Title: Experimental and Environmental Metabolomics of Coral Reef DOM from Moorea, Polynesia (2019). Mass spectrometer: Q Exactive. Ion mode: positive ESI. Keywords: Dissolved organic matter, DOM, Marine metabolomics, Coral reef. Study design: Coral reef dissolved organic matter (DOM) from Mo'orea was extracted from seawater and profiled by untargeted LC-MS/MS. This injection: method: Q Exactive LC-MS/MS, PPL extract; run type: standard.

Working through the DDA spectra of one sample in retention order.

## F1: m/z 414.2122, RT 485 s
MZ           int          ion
379.1764     100          C20H27O7+ loss of H2O + NH3
365.1612     99
347.1498     97           C19H23O6+ loss of CH9NO2
319.1553     92           C18H23O5+ loss of C2H9NO3
287.1288     80           C17H19O4+ loss of C3H13NO4
347.1871     68
301.1447     66           C18H21O4+ loss of C2H11NO4
259.1338     63
305.1396     61           C17H21O5+ loss of C3H11NO3
315.1237     57           C18H19O5+ loss of C2H13NO3
241.1232     51
245.1176     51
227.1071     49           C15H15O2+ loss of C5H17NO6
333.1344     46           C18H21O6+ loss of C2H11NO2
329.1761     46
273.1496     45           C17H21O3+ loss of C3H11NO5
273.1131     44
397.1884     44
361.2026     42
337.1660     41
329.1389     41           C19H21O5+ loss of CH11NO3
269.1182     39           C17H17O3+ loss of C3H15NO5
Interpretation: Composition C20H32NO8+; not identified further. Estimated probability 1.00.

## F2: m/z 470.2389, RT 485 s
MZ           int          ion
403.1756     100          C22H27O7+ loss of CH9NO2
435.2045     94
357.1703     84           C21H25O5+ loss of C2H11NO4
375.1811     78           C21H27O6+ loss of C2H9NO3
421.1921     77
343.1549     77           C20H23O5+ loss of C3H13NO4
325.1440     67           C20H21O4+ loss of C3H15NO5
297.1489     65
119.0856     64           C9H11+
109.0649     63           C7H9O+
95.0492      62           C6H7O+
329.1387     61
315.1597     61
283.1333     59
385.1619     57
133.1013     56           C10H13+
107.0857     55           C8H11+
79.0545      55           C6H7+
161.0963     54           C11H13O+
135.0806     52           C9H11O+
93.0700      51           C7H9+
361.1281     51
Interpretation: Ion C23H36NO9+, likely [M+NH4]+ of C23H32O9; structure open. Estimated probability 0.96.

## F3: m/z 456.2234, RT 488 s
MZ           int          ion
389.1593     100          C21H25O7+ loss of CH9NO2
407.1699     91           C21H27O8+ loss of CH7NO
361.1654     90           C20H25O6+ loss of C2H9NO3
329.1389     81           C19H21O5+ loss of C3H13NO4
421.1803     71
347.1497     66           C19H23O6+ loss of C3H11NO3
343.1544     64           C20H23O5+ loss of C2H11NO4
301.1442     63
269.1176     61
283.1330     61
311.1281     60           C19H19O4+ loss of C3H15NO5
241.1236     53
379.1778     52
123.0807     48           C8H11O+
203.1069     47           C13H15O2+
389.1986     47
287.1283     47
133.1015     46           C10H13+
315.1596     46           C19H23O4+ loss of C3H11NO5
95.0493      46           C6H7O+
107.0856     46           C8H11+
259.1328     44           C16H19O3+ loss of C6H15NO6
Interpretation: Ion C22H34NO9+, likely [M+NH4]+ of C22H30O9; structure open. Estimated probability 0.97.

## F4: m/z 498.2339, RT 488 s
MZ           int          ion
117.0912     100          C6H13O2+
115.0755     88           C6H11O2+
175.1333     44           C9H19O3+
97.0649      36           C6H9O+
431.1639     32
449.1782     31
463.1884     29
107.0857     28           C8H11+
371.1494     27           C21H23O6+ loss of C3H13NO4
230.1541     26           C15H20NO+
109.0650     24           C7H9O+
119.0857     24           C9H11+
135.0806     24           C9H11O+
325.1443     23
343.1548     23
123.0804     23           C8H11O+
311.1279     23
93.0700      22           C7H9+
403.1734     22
95.0492      22           C6H7O+
161.0963     21           C11H13O+
149.0963     20           C10H13O+
Interpretation: Composition C24H36NO10+; not identified further. Estimated probability 0.95.

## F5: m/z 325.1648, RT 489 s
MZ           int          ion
233.1175     100          C14H17O3+ loss of C3H8O3
265.1436     82           C15H21O4+ loss of C2H4O2
205.1226     53           C13H17O2+ loss of C4H8O4
325.1648     51           C17H25O6+ precursor
158.1259     43
157.1225     30           C9H17O2+ loss of C8H8O4
215.1070     28           C14H15O2+ loss of C3H10O4
293.1381     28           C16H21O5+ loss of CH4O
187.1119     24           C13H15O+ loss of C4H10O5
137.0598     23           C8H9O2+ loss of C9H16O4
97.0649      20           C6H9O+
83.0493      18           C5H7O+
191.1068     16           C12H15O2+ loss of C5H10O4
247.1329     16           C15H19O3+ loss of C2H6O3
173.0963     14           C12H13O+ loss of C5H12O5
275.1279     12           C16H19O4+ loss of CH6O2
218.9792     11
261.1113     10
159.1172     10           C12H15+ loss of C5H10O6
125.0598     9            C7H9O2+
145.1014     9            C11H13+ loss of C6H12O6
177.1275     8            C12H17O+ loss of C5H8O5
Interpretation: Ion C17H25O6+, likely [M+H]+ of C17H24O6; structure open. Estimated probability 0.87.

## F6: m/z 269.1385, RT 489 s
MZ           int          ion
195.1018     100          C11H15O3+ loss of C3H6O2
177.0913     62           C11H13O2+ loss of C3H8O3
135.0806     57           C9H11O+ loss of C5H10O4
121.0649     54           C8H9O+ loss of C6H12O4
209.1171     52           C12H17O3+ loss of C2H4O2
159.0808     42           C11H11O+ loss of C3H10O4
191.1070     38           C12H15O2+ loss of C2H6O3
149.0963     33           C10H13O+ loss of C4H8O4
237.1125     31           C13H17O4+ loss of CH4O
205.1226     31           C13H17O2+ loss of CH2O2 + H2O
131.0857     30           C10H11+ loss of C4H10O5
117.0700     29           C9H9+ loss of C5H12O5
219.1381     29
163.0756     28           C10H11O2+ loss of C4H10O3
107.0856     27           C8H11+ loss of C6H10O5
191.1432     25           C13H19O+ loss of CH2O4
219.1025     25           C13H15O3+ loss of CH6O2
105.0700     25           C8H9+ loss of C6H12O5
145.1013     23           C11H13+ loss of C3H8O5
163.1120     22           C11H15O+ loss of C3H6O4
251.1644     21
93.0700      21           C7H9+ loss of C7H12O5
Interpretation: Ion C14H21O5+, likely [M+H]+ of C14H20O5; structure open. Estimated probability 0.96.

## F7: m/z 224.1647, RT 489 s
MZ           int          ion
224.1648     100          C13H22NO2+ precursor
206.1542     70           C13H20NO+ loss of H2O
164.1071     26           C10H14NO+ loss of C3H8O
150.0269     9
178.1226     5            C11H16NO+ loss of C2H6O
149.0236     5
152.1072     4            C9H14NO+ loss of C4H8O
163.0995     3
150.0912     3            C9H12NO+ loss of C4H10O
136.0757     2
180.1384     2
124.0760     2
178.1584     1
148.0756     1
Interpretation: Composition C13H22NO2+; not identified further. Estimated probability 1.00.

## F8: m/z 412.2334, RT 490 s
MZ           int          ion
345.1704     100          C20H25O5+ loss of CH9NO2
377.1966     80           C21H29O6+ loss of H2O + NH3
179.1068     60           C11H15O2+
285.1489     60           C18H21O3+ loss of C3H13NO4
363.1435     50
359.1859     48           C21H27O5+ loss of 2 H2O + NH3
317.1384     43           C18H21O5+ loss of C3H13NO2
299.1645     43           C19H23O3+ loss of C2H11NO4
317.1754     42           C19H25O4+ loss of C2H9NO3
287.1284     41
327.1598     39           C20H23O4+ loss of CH11NO3
363.1814     38           C20H27O6+ loss of CH7NO
159.0806     37           C11H11O+
303.1595     36           C18H23O4+ loss of C3H11NO3
257.1176     36
395.1700     33
285.1127     32
95.0492      31           C6H7O+
303.1231     30
345.1326     29
377.1582     29
229.1229     29
Interpretation: Ion C21H34NO7+, likely [M+NH4]+ of C21H30O7; structure open. Estimated probability 0.98.

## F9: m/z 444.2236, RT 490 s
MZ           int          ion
377.1598     100          C20H25O7+ loss of CH9NO2
317.1386     96           C18H21O5+ loss of C3H13NO4
395.1714     91           C20H27O8+ loss of CH7NO
349.1649     89           C19H25O6+ loss of C2H9NO3
409.1848     70
335.1492     70           C18H23O6+ loss of C3H11NO3
345.1335     70           C19H21O6+ loss of C2H13NO3
257.1177     66
363.1443     65           C19H23O7+ loss of C2H11NO2
331.1544     63           C19H23O5+ loss of C2H11NO4
367.1760     62           C19H27O7+ loss of C2H7NO2
289.1439     60
109.0650     60           C7H9O+
299.1281     59           C18H19O4+ loss of C3H15NO5
285.1126     56
243.1021     56           C15H15O3+
275.1281     56
229.1228     55           C15H17O2+
271.1333     54
215.1073     52           C14H15O2+
303.1230     52
107.0857     49           C8H11+
Interpretation: Ion C21H34NO9+, likely [M+NH4]+ of C21H30O9; structure open. Estimated probability 0.94.

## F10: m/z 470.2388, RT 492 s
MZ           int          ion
403.1759     100          C22H27O7+ loss of CH9NO2
421.1911     87
375.1815     79           C21H27O6+ loss of C2H9NO3
343.1548     78           C20H23O5+ loss of C3H13NO4
435.2042     67
357.1706     67           C21H25O5+ loss of C2H11NO4
315.1594     60
283.1334     56
325.1441     54           C20H21O4+ loss of C3H15NO5
119.0857     52           C9H11+
109.0651     52           C7H9O+
301.1445     52
385.1620     52
123.0806     51           C8H11O+
135.0807     50           C9H11O+
361.1654     50           C20H25O6+ loss of C3H11NO3
371.1493     48           C21H23O6+ loss of C2H13NO3
311.1283     48
389.1588     47
95.0493      47           C6H7O+
255.1389     45           C17H19O2+
297.1487     44
Interpretation: Ion C23H36NO9+, likely [M+NH4]+ of C23H32O9; structure open. Estimated probability 0.97.

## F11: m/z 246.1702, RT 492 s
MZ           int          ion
211.1329     100          C12H19O3+ loss of H2O + NH3
179.1067     43           C11H15O2+ loss of CH9NO2
151.1118     43           C10H15O+ loss of C2H9NO3
133.1012     20           C10H13+ loss of C2H11NO4
183.1380     18           C11H19O2+ loss of CH5NO2
229.1436     18           C12H21O4+ loss of NH3
161.0962     15           C11H13O+ loss of CH11NO3
119.0856     14           C9H11+ loss of C3H13NO4
197.1173     13           C11H17O3+ loss of CH7NO
109.1012     12           C8H13+ loss of C4H11NO4
193.1224     12           C12H17O2+ loss of 2 H2O + NH3
107.0856     6            C8H11+ loss of C4H13NO4
123.1168     5            C9H15+ loss of C3H9NO4
169.1224     3
215.1280     3
109.0648     3
93.0699      3
115.0754     3
81.0700      3
137.0961     2
Interpretation: Composition C12H24NO4+; not identified further. Estimated probability 1.00.

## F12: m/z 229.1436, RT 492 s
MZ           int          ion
151.1118     100          C10H15O+ loss of C2H6O3
211.1329     71
133.1012     55           C10H13+ loss of C2H8O4
179.1067     53           C11H15O2+ loss of CH6O2
109.1013     43           C8H13+ loss of C4H8O4
119.0856     39           C9H11+ loss of C3H10O4
161.0962     29           C11H13O+ loss of CH8O3
107.0856     20           C8H11+ loss of C4H10O4
123.1169     17           C9H15+ loss of C3H6O4
197.1173     17           C11H17O3+ loss of CH4O
81.0701      16           C6H9+ loss of C6H12O4
193.1224     13
109.0649     13           C7H9O+ loss of C5H12O3
95.0856      13           C7H11+ loss of C5H10O4
137.0961     12
183.1381     12           C11H19O2+ loss of CH2O2
93.0699      11           C7H9+ loss of C5H12O4
105.0700     10           C8H9+ loss of C4H12O4
169.1224     10
176.1516     9
212.0656     8
91.0543      7            C7H7+ loss of C5H14O4
Interpretation: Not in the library, but it fragments like 10-Methoxy-10-oxodecanoic acid (COC(=O)CCCCCCCCC(=O)O) offset by +12.0000 = +C. 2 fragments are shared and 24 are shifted. So [M+H]+ of C12H20O4. The scaffold is a hypothesis. May be an in-source fragment of F11.

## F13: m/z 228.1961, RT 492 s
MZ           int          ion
95.0856      100          C7H11+ loss of C6H15NO2
175.1483     72           C13H19+ loss of 2 H2O + NH3
109.1012     65           C8H13+ loss of C5H13NO2
81.0701      42           C6H9+ loss of C7H17NO2
83.0857      37           C6H11+ loss of C7H15NO2
193.1588     29           C13H21O+ loss of H2O + NH3
97.1013      27           C7H13+ loss of C6H13NO2
133.1013     26           C10H13+ loss of C3H13NO2
119.0856     20           C9H11+ loss of C4H15NO2
93.0700      15           C7H9+ loss of C6H17NO2
147.1169     13           C11H15+ loss of C2H11NO2
228.1963     12           C13H26NO2+ precursor
151.1482     11           C11H19+ loss of C2H7NO2
111.0805     11           C7H11O+ loss of C6H15NO
137.0961     10
211.1694     9            C13H23O2+ loss of NH3
97.0649      9            C6H9O+ loss of C7H17NO
107.0856     9            C8H11+ loss of C5H15NO2
100.1121     9            C6H14N+ loss of C7H12O2
123.1168     9            C9H15+ loss of C4H11NO2
101.1154     8
105.0699     8            C8H9+ loss of C5H17NO2
Interpretation: Composition C13H26NO2+; not identified further. Likely class: Fatty Acyls. Estimated probability 1.00.

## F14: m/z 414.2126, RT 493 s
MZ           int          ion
365.1599     100          C19H25O7+ loss of CH7NO
347.1489     93           C19H23O6+ loss of CH9NO2
319.1542     84           C18H23O5+ loss of C2H9NO3
287.1280     77           C17H19O4+ loss of C3H13NO4
379.1750     72           C20H27O7+ loss of H2O + NH3
259.1331     65
305.1387     62           C17H21O5+ loss of C3H11NO3
215.1069     60           C14H15O2+ loss of C6H17NO6
301.1436     48           C18H21O4+ loss of C2H11NO4
337.1650     47           C18H25O6+ loss of C2H7NO2
245.1175     47
247.1328     45           C15H19O3+ loss of C5H13NO5
227.1074     45           C15H15O2+ loss of C5H17NO6
333.1331     43           C18H21O6+ loss of C2H11NO2
315.1226     42           C18H19O5+ loss of C2H13NO3
135.0805     41           C9H11O+
123.0805     40           C8H11O+
241.1231     39
397.1858     38           C20H29O8+ loss of NH3
187.1119     37           C13H15O+
347.1864     36
273.1489     36           C17H21O3+ loss of C3H11NO5
Interpretation: Composition C20H32NO8+; not identified further. Estimated probability 1.00.

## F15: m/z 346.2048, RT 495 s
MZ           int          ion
176.0741     100          C7H14NO2S+ loss of C10H18O2
194.0847     67           C7H16NO3S+ loss of C10H16O
346.2046     51           C17H32NO4S+ precursor
298.2016     42           C16H28NO4+ loss of CH4S
158.0636     33           C7H12NOS+ loss of C10H20O3
110.0601     32           C6H8NO+
328.1943     23           C17H30NO3S+ loss of H2O
128.0707     20           C6H10NO2+
297.1347     14
195.1017     10           C11H15O3+ loss of C6H17NOS
237.1122     10
265.1070     9
205.0861     9
269.1385     9
219.1022     8
159.0476     8            C7H11O2S+ loss of C10H21NO2
261.1486     8
177.0910     7            C11H13O2+ loss of C6H19NO2S
107.0856     7            C8H11+
135.1169     6            C10H15+
279.1230     6
279.1591     6
Interpretation: Ion formula probably C17H32NO4S+. Estimated probability 0.87.

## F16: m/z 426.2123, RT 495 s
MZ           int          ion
377.1597     100          C20H25O7+ loss of CH7NO
331.1542     90           C19H23O5+ loss of C2H9NO3
101.0599     89           C5H9O2+
359.1487     81           C20H23O6+ loss of CH9NO2
391.1749     76           C21H27O7+ loss of H2O + NH3
299.1282     64           C18H19O4+ loss of C3H13NO4
359.1868     62
317.1387     61           C18H21O5+ loss of C3H11NO3
271.1332     58
409.1856     55           C21H29O8+ loss of NH3
285.1488     54           C18H21O3+ loss of C3H11NO5
313.1438     50           C19H21O4+ loss of C2H11NO4
349.1649     47           C19H25O6+ loss of C2H7NO2
253.1230     44
285.1125     43
119.0857     42           C9H11+
257.1175     41
303.1593     40           C18H23O4+ loss of C3H9NO4
391.2138     40
243.1382     40           C16H19O2+ loss of C5H13NO6
289.1437     37           C17H21O4+ loss of C4H11NO4
211.1125     37           C15H15O+
Interpretation: Ion C21H32NO8+, likely [M+NH4]+ of C21H28O8; structure open. Estimated probability 0.97.

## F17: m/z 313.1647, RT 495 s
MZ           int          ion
195.1017     100          C11H15O3+ loss of C5H10O3
221.1174     87           C13H17O3+ loss of C3H8O3
203.1068     43           C13H15O2+ loss of C3H10O4
135.0805     42           C9H11O+ loss of C7H14O5
263.1279     34           C15H19O4+ loss of CH6O2
235.1329     34           C14H19O3+ loss of C2H6O3
161.0963     32           C11H13O+ loss of C5H12O5
231.1018     29           C14H15O3+ loss of C2H10O3
189.0912     27
295.1542     25           C16H23O5+ loss of H2O
175.1120     23           C12H15O+ loss of C4H10O5
281.1383     23           C15H21O5+ loss of CH4O
207.1015     18           C12H15O3+ loss of C4H10O3
119.0856     17           C9H11+ loss of C7H14O6
147.0805     16           C10H11O+ loss of C6H14O5
185.0963     16           C13H13O+ loss of C3H12O5
163.0755     16           C10H11O2+ loss of C6H14O4
249.1124     15           C14H17O4+ loss of C2H8O2
133.1013     15           C10H13+ loss of C6H12O6
157.1015     14           C12H13+ loss of C4H12O6
217.1227     14           C14H17O2+ loss of C2H8O4
143.0857     13           C11H11+ loss of C5H14O6
Interpretation: Ion C16H25O6+, likely [M+H]+ of C16H24O6; structure open. Estimated probability 0.97.

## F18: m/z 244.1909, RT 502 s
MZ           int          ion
212.1645     100          C12H22NO2+ loss of CH4O
149.1326     32           C11H17+ loss of C2H9NO3
166.1591     25           C11H20N+ loss of C2H6O3
167.1431     15           C11H19O+ loss of C2H7NO2
194.1540     14           C12H20NO+ loss of CH6O2
83.0856      9            C6H11+ loss of C7H15NO3
93.0699      8            C7H9+ loss of C6H17NO3
81.0700      8            C6H9+ loss of C7H17NO3
159.1169     7            C12H15+ loss of CH11NO3
107.0855     7            C8H11+ loss of C5H15NO3
184.1696     6            C11H22NO+ loss of C2H4O2
121.1012     5            C9H13+ loss of C4H13NO3
177.1274     5            C12H17O+ loss of CH9NO2
97.0648      5            C6H9O+ loss of C7H17NO2
95.0855      4            C7H11+ loss of C6H15NO3
111.0805     4            C7H11O+ loss of C6H15NO2
135.1168     3
109.1012     3
195.1379     2
244.1907     2            C13H26NO3+ precursor
Interpretation: Ion C13H26NO3+, likely [M+H]+ of C13H25NO3; structure open. Likely class: Fatty Acyls. Estimated probability 1.00.

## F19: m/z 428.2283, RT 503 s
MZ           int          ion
143.0704     100          C7H11O3+
223.0964     98           C12H15O4+
277.1436     80           C16H21O4+ loss of C5H13NO4
245.1174     65
305.1387     46
115.0755     42           C6H11O2+
393.2276     32
273.1122     31
163.1119     30           C11H15O+
333.1694     27           C19H25O5+ loss of C2H9NO3
315.1590     27           C19H23O4+ loss of C2H11NO4
179.0704     24           C10H11O3+
343.1905     22
329.1747     22           C20H25O4+ loss of CH9NO4
165.0911     21           C10H13O2+
361.2016     20
301.1432     19           C18H21O4+ loss of C3H13NO4
379.1751     19           C20H27O7+ loss of CH7NO
287.1642     19           C18H23O3+ loss of C3H11NO5
195.1015     19           C11H15O3+
287.1278     19
361.1641     19           C20H25O6+ loss of CH9NO2
Interpretation: Ion C21H34NO8+, likely [M+NH4]+ of C21H30O8; structure open. Estimated probability 0.95.

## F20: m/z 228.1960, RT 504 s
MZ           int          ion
95.0856      100          C7H11+ loss of C6H15NO2
175.1483     77           C13H19+ loss of 2 H2O + NH3
109.1013     64           C8H13+ loss of C5H13NO2
81.0701      43           C6H9+ loss of C7H17NO2
83.0857      36           C6H11+ loss of C7H15NO2
193.1589     32           C13H21O+ loss of H2O + NH3
97.1013      27           C7H13+ loss of C6H13NO2
133.1013     25           C10H13+ loss of C3H13NO2
119.0856     22           C9H11+ loss of C4H15NO2
93.0700      15           C7H9+ loss of C6H17NO2
100.1122     15           C6H14N+ loss of C7H12O2
147.1170     13           C11H15+ loss of C2H11NO2
101.1155     13
111.0805     13           C7H11O+ loss of C6H15NO
151.1483     12           C11H19+ loss of C2H7NO2
228.1967     12           C13H26NO2+ precursor
137.0962     10
211.1694     10           C13H23O2+ loss of NH3
107.0857     9            C8H11+ loss of C5H15NO2
97.0649      9            C6H9O+ loss of C7H17NO
214.1157     9
149.1327     9            C11H17+ loss of C2H9NO2
Interpretation: Composition C13H26NO2+; not identified further. Likely class: Fatty Acyls. Estimated probability 1.00.
